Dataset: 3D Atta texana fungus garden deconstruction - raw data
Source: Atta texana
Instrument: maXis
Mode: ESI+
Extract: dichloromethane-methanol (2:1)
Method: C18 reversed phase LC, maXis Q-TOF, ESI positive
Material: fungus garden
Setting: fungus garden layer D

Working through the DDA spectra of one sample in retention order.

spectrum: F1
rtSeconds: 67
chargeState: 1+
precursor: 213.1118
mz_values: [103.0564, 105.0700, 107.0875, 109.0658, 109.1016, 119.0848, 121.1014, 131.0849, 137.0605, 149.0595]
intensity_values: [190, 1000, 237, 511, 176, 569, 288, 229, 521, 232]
annotation: [null, "C8H9+", null, null, "C8H13+", "C9H11+", null, "C10H11+", "C8H9O2+", "C9H9O2+"]
Annotation: Ion formula C11H17O4+; adduct and structure open. Estimated probability 0.97.

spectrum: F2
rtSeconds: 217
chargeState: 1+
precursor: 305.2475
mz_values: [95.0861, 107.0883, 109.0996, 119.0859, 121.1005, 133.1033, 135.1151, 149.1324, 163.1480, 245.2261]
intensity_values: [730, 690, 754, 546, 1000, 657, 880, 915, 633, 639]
annotation: ["C7H11+", null, null, "C9H11+", null, null, null, "C11H17+", "C12H19+", "C18H29+"]
Annotation: Ion formula C20H33O2+; adduct and structure open. Estimated probability 1.00.

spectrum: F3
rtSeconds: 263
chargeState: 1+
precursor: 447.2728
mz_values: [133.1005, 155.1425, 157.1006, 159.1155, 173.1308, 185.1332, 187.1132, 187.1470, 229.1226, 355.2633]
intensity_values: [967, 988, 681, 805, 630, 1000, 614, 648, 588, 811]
annotation: [null, "C10H19O+", "C12H13+", null, null, "C14H17+", null, "C14H19+", "C15H17O2+", "C24H35O2+"]
Annotation: Ion formula C26H39O6+; adduct and structure open. Estimated probability 0.91.
